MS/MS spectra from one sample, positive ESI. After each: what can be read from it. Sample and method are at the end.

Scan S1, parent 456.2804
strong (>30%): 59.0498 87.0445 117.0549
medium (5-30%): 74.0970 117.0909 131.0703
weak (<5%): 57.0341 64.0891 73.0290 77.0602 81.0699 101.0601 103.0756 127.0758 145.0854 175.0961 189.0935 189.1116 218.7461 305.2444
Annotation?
Likely formula C20H38O10 ([M+NH4]+, ion C20H42NO10+). Observed at 6.0 min.

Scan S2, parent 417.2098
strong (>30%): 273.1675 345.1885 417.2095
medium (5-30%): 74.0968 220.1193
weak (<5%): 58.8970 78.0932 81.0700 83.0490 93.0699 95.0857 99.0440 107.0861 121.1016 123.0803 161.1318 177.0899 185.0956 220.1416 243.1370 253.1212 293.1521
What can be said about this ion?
Fragment formulas: 345.1885 C15H30NaO7+, 273.1675 C12H26NaO5+. Likely formula C18H34O9 ([M+Na]+, ion C18H34NaO9+). Class: Carboxylic acids and derivatives. Observed at 6.1 min.
Candidates for C18H34O9 [M+Na]+, with the chance of each: O=C(O)CCOCCCOCCCOCCCOCCCOCCC(=O)O (in silico): 0.15 | C=CCOCCOCCOCCOCCOCCOCCOCCC(=O)O: 0.08 | none of these: 0.77

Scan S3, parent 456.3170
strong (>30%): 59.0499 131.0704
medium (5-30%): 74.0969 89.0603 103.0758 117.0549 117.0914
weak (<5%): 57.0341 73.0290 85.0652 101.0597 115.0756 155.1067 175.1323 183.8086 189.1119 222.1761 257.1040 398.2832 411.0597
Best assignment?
Likely formula C21H42O9 ([M+NH4]+, ion C21H46NO9+). Observed at 6.3 min.
Candidates for C21H42O9 [M+NH4]+, with the chance of each: CC(O)COC(C)COC(C)COC(C)COC(C)COC(C)COC(C)C(=O)O (in silico): 0.06 | CC(O)COC(C)COC(C)COC(C)COC(C)COC(C)COCCC(=O)O: 0.04 | none of these: 0.90

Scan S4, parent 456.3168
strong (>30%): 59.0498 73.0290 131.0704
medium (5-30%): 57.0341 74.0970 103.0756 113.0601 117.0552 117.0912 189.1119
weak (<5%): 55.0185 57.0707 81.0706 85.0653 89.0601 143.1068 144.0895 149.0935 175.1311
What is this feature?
Fragments: 131.0704 C6H11O3+, 73.0290 C3H5O2+, 59.0498 C3H7O+. Likely formula C21H42O9 ([M+NH4]+, ion C21H46NO9+). Observed at 6.2 min.
Candidates for C21H42O9 [M+NH4]+, with the chance of each: CC(O)COC(C)COC(C)COC(C)COC(C)COC(C)COCCC(=O)O: 0.08 | CC(O)COC(C)COC(C)COC(C)COC(C)COC(C)COC(C)C(=O)O (in silico): 0.06 | none of these: 0.86

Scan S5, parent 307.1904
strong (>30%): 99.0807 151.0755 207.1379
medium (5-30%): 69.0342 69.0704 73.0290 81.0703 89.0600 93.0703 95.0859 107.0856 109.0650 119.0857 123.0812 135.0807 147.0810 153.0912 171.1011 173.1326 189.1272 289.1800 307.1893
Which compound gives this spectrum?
Ion formula C18H27O4+; adduct and structure open. Observed at 6.3 min.

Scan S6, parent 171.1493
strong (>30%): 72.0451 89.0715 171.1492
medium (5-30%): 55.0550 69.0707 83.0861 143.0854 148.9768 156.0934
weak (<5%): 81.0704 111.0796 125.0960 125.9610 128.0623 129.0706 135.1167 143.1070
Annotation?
Likely formula C9H18N2O ([M+H]+, ion C9H19N2O+). Observed at 6.3 min.
Candidates for C9H18N2O [M+H]+, with the chance of each: 3-Cyclohexyl-1,1-dimethylurea, CN(C)C(=O)NC1CCCCC1: 0.37 | none of these: 0.63

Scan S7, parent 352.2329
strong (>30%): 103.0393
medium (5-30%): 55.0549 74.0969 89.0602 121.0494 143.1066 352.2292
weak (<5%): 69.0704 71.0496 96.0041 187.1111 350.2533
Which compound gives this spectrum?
Best ion formula, uncertain: C16H34NO7+. Observed at 6.4 min.

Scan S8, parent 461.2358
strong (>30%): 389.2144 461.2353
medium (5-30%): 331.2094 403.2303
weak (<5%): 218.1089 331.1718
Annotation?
Likely formula C20H38O10 ([M+Na]+, ion C20H38NaO10+). Class: Carboxylic acids and derivatives. Observed at 6.1 min.
Candidates for C20H38O10 [M+Na]+, with the chance of each: CC(COC(C)COC(C)COC(C)COC(C)COC(C)C(=O)O)OCC(=O)O (in silico): 0.12 | C=CCOCCOCCOCCOCCOCCOCCOCCOCCC(=O)O: 0.07 | none of these: 0.81

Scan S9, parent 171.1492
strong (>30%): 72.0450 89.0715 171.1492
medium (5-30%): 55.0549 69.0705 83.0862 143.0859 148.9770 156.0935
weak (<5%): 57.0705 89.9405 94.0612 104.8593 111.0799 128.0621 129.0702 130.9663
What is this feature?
Likely formula C9H18N2O ([M+H]+, ion C9H19N2O+). Observed at 6.4 min.
Candidates for C9H18N2O [M+H]+, with the chance of each: 3-Cyclohexyl-1,1-dimethylurea, CN(C)C(=O)NC1CCCCC1: 0.37 | none of these: 0.63

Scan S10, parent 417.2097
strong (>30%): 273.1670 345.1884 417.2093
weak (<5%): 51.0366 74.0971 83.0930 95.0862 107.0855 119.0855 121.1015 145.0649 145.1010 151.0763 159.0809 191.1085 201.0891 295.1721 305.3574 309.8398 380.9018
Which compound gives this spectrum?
Likely formula C18H34O9 ([M+Na]+, ion C18H34NaO9+). Class: Carboxylic acids and derivatives. Observed at 6.2 min.
Candidates for C18H34O9 [M+Na]+, with the chance of each: O=C(O)CCOCCCOCCCOCCCOCCCOCCC(=O)O (in silico): 0.15 | C=CCOCCOCCOCCOCCOCCOCCOCCC(=O)O: 0.08 | none of these: 0.77

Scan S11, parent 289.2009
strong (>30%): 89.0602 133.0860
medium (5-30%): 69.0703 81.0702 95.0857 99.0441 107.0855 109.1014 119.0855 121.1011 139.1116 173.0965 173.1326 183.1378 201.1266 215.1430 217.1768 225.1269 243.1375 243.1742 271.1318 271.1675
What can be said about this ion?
Ion formula C15H29O5+; adduct and structure open. Observed at 6.2 min.

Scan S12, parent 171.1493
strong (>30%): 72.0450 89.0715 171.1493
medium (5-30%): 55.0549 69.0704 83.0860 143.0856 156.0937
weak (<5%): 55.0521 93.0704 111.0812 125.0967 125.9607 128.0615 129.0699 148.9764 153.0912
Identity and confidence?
Likely formula C9H18N2O ([M+H]+, ion C9H19N2O+). Observed at 6.2 min.
Candidates for C9H18N2O [M+H]+, with the chance of each: 3-Cyclohexyl-1,1-dimethylurea, CN(C)C(=O)NC1CCCCC1: 0.37 | none of these: 0.63

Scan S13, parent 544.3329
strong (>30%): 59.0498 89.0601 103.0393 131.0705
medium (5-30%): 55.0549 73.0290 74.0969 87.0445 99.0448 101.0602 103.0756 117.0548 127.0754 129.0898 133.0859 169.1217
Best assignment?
Likely formula C24H46O12 ([M+NH4]+, ion C24H50NO12+). Class: Carboxylic acids and derivatives. Observed at 6.3 min.

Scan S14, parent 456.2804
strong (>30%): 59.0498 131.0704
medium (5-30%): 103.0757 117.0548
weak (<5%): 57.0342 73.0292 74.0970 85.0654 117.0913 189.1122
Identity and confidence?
Fragment formulas: 131.0704 C6H11O3+, 59.0498 C3H7O+. Likely formula C20H38O10 ([M+NH4]+, ion C20H42NO10+). Observed at 6.1 min.

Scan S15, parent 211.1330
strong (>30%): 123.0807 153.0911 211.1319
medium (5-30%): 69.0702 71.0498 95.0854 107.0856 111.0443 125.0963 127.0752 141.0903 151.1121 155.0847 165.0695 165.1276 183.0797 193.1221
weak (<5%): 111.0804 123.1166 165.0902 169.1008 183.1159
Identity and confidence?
Fragments: 153.0911 C9H13O2+, 123.0807 C8H11O+, 111.0443 C6H7O2+. Ion formula C12H19O3+; adduct and structure open. Observed at 6.1 min.

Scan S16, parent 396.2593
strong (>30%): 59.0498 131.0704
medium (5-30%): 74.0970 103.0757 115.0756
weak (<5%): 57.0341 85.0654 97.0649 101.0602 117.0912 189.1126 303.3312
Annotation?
Likely formula C18H34O8 ([M+NH4]+, ion C18H38NO8+). Observed at 5.7 min.

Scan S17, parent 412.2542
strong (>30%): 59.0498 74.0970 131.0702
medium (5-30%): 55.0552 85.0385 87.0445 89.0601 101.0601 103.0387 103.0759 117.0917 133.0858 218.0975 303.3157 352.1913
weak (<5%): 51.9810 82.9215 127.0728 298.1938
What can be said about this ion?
Peaks explained: 131.0702 C6H11O3+, 103.0759 C5H11O2+, 103.0387 C4H7O3+, 89.0601 C4H9O2+, 87.0445 C4H7O2+, 59.0498 C3H7O+. Ion formula C18H38NO9+; adduct and structure open. Observed at 6.2 min.

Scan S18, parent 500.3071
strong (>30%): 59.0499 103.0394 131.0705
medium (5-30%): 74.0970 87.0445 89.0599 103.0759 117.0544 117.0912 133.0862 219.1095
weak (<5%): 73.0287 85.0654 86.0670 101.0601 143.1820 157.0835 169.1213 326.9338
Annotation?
Likely formula C22H42O11 ([M+NH4]+, ion C22H46NO11+). Class: Carboxylic acids and derivatives. Observed at 6.1 min.

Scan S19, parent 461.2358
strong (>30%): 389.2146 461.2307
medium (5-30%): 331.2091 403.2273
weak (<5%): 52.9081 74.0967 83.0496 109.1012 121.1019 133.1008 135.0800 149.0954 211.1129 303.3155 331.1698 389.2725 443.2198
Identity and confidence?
Not annotated. Observed at 6.0 min.

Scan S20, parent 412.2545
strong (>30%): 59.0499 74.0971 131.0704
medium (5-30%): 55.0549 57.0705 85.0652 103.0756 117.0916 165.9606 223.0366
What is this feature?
Ion formula C18H38NO9+; adduct and structure open. Observed at 6.1 min.

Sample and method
Source given for the study: environmental samples
MS platform: Q Exactive HF
Preparation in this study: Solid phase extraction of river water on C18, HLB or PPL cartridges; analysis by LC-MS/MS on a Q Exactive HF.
Material: river water dissolved organic matter
Extract: HLB solid phase extraction
Study: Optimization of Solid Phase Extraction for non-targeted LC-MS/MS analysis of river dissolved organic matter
